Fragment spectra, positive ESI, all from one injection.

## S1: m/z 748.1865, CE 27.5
- (107.0495 220) C7H7O+
- (111.0444 443) C6H7O2+
- (133.0285 222) C8H5O2+
- (135.0440 506) C8H7O2+
- (139.0389 978) C7H7O3+
- (163.0390 284) C9H7O3+
- (164.0706 336) C9H10NO2+
- (179.0337 405) C9H7O4+
- (181.0495 967) C9H9O4+
- (210.0766 320) C10H12NO4+
- (221.0594 219) C15H9O2+
- (239.0701 200) C15H11O3+
- (249.0545 293) C16H9O3+
- (277.0497 288) C17H9O4+
- (283.0593 201)
- (295.0598 746) C17H11O5+
- (323.0546 1000) C18H11O6+
- (521.1078 256) C27H21O11+
Call: The ion is C37H34NO16+. Estimated probability 0.91.

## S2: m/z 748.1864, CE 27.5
- (123.0442 185) C7H7O2+
- (139.0390 182) C7H7O3+
- (151.0627 221) C8H9NO2+•
- (164.0705 865) C9H10NO2+
- (166.0863 187) C9H12NO2+
- (168.0656 369) C8H10NO3+
- (177.0420 301) C9H7NO3+•
- (182.0813 214) C9H12NO3+
- (192.0656 365) C10H10NO3+
- (208.0604 288) C10H10NO4+
- (210.0761 1000) C10H12NO4+
- (221.0597 190) C15H9O2+
- (228.0865 427) C10H14NO5+
- (249.0543 216) C16H9O3+
- (277.0492 176) C17H9O4+
- (295.0598 530) C17H11O5+
- (323.0545 369) C18H11O6+
- (550.1332 624)
Call: Ion C37H34NO16+, likely [M+H]+ of C37H33NO16; structure open. Likely class: 2-arylbenzofuran flavonoids. Estimated probability 0.95.

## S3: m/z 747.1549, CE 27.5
- (111.0443 571) C6H7O2+
- (121.0285 452) C7H5O2+
- (135.0440 566) C8H7O2+
- (139.0388 1000) C7H7O3+
- (149.0233 378) C8H5O3+
- (163.0389 329) C9H7O3+
- (177.0181 706) C9H5O4+
- (181.0494 699) C9H9O4+
- (209.0443 625)
- (221.0595 246) C15H9O2+
- (223.0751 278)
- (231.0286 346) C12H7O5+
- (249.0546 486) C16H9O3+
- (251.0700 285)
- (277.0493 315) C17H9O4+
- (295.0598 722) C17H11O5+
- (323.0545 789) C18H11O6+
- (521.1077 227) C27H21O11+
Call: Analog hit: 9''-Methyl salvianolate B | COC(=O)C(Cc1ccc(O)c(O)c1)OC(=O)C1c2c(C=CC(=O)OC(Cc3ccc(O)c(O)c3)C(=O)O)ccc(O)c2OC1c1ccc(O)c(O)c1 | [M+H]+ | delta +13.9793 | +O -H2. That gives C37H30O17 ([M+H]+). The link is tentative.

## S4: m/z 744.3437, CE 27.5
- (69.0342 418) C4H5O+
- (81.0341 319) C5H5O+
- (85.0290 1000) C4H5O2+
- (87.0082 417) C3H3O3+
- (97.0288 432) C5H5O2+
- (105.0185 717) C3H5O4+
- (109.0287 410) C6H5O2+
- (127.0391 772) C6H7O3+
- (145.0495 351) C6H9O4+
- (163.0751 412) C10H11O2+
- (187.0752 256) C12H11O2+
- (205.1222 257) C13H17O2+
- (229.1221 465) C15H17O2+
- (231.0498 288) C9H11O7+
- (257.1534 880) C17H21O2+
- (275.1640 657) C17H23O3+
- (299.2002 937) C20H27O2+
- (317.2108 747) C20H29O3+
Call: Ion C35H54NO16+, likely [M+NH4]+ of C35H50O16; structure open. Likely class: Prenol lipids. Estimated probability 0.98.

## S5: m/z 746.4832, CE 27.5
- (81.0705 378) C6H9+
- (91.0547 570) C7H7+
- (93.0703 305) C7H9+
- (95.0859 381) C7H11+
- (105.0702 811) C8H9+
- (107.0859 378) C8H11+
- (117.0701 513) C9H9+
- (119.0857 508) C9H11+
- (129.0699 306) C10H9+
- (131.0855 309) C10H11+
- (133.1012 335) C10H13+
- (143.0856 411) C11H11+
- (145.1011 743) C11H13+
- (147.1168 790) C11H15+
- (173.0961 1000) C12H13O+
- (203.1792 824) C15H23+
- (213.1276 289) C15H17O+
- (231.1378 683) C15H19O2+
Call: Ion formula probably C42H68NO10+. Estimated probability 0.83.

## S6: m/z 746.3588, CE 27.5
- (69.0342 166) C4H5O+
- (81.0341 115) C5H5O+
- (85.0290 407) C4H5O2+
- (87.0083 133) C3H3O3+
- (97.0289 130) C5H5O2+
- (105.0186 144) C3H5O4+
- (109.0288 136) C6H5O2+
- (123.1169 106) C9H15+
- (127.0391 274) C6H7O3+
- (145.0496 114) C6H9O4+
- (163.0752 122) C10H11O2+
- (165.0910 464) C10H13O2+
- (191.1064 163) C12H15O2+
- (203.1068 72) C13H15O2+
- (205.1222 646) C13H17O2+
- (217.1223 288) C14H17O2+
- (231.1378 78) C15H19O2+
- (301.2159 1000) C20H29O2+
Call: Ion C35H56NO16+, likely [M+NH4]+ of C35H52O16; structure open. Likely class: Prenol lipids. Estimated probability 0.96.

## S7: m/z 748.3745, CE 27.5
- (69.0342 382) C4H5O+
- (81.0341 215) C5H5O+
- (85.0290 1000) C4H5O2+
- (87.0082 487) C3H3O3+
- (97.0289 359) C5H5O2+
- (99.0444 129) C5H7O2+
- (105.0186 752) C3H5O4+
- (109.0287 331) C6H5O2+
- (127.0391 794) C6H7O3+
- (145.0494 276) C6H9O4+
- (159.0289 101) C6H7O5+
- (213.0389 78) C9H9O6+
- (231.0498 351) C9H11O7+
- (249.0603 186) C9H13O8+
- (257.2263 320) C19H29+
- (275.2368 279) C19H31O+
- (303.2312 88)
- (505.2786 82) C28H41O8+
Call: Ion C35H58NO16+, likely [M+NH4]+ of C35H54O16; structure open. Estimated probability 0.98.

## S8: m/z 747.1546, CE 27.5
- (111.0443 299) C6H7O2+
- (121.0285 180) C7H5O2+
- (123.0440 232) C7H7O2+
- (135.0440 221) C8H7O2+
- (139.0389 455) C7H7O3+
- (149.0233 477) C8H5O3+
- (177.0182 210) C9H5O4+
- (181.0497 299) C9H9O4+
- (195.0287 1000) C9H7O5+
- (221.0594 249) C15H9O2+
- (249.0544 314) C16H9O3+
- (267.0647 212) C16H11O4+
- (269.0444 185) C15H9O5+
- (277.0495 201) C17H9O4+
- (294.0518 341) C17H10O5+•
- (295.0597 744) C17H11O5+
- (323.0544 573) C18H11O6+
- (491.0970 346) C26H19O10+
Call: Ion C37H31O17+, likely [M+H]+ of C37H30O17; structure open. Likely class: 2-arylbenzofuran flavonoids. Estimated probability 0.97.
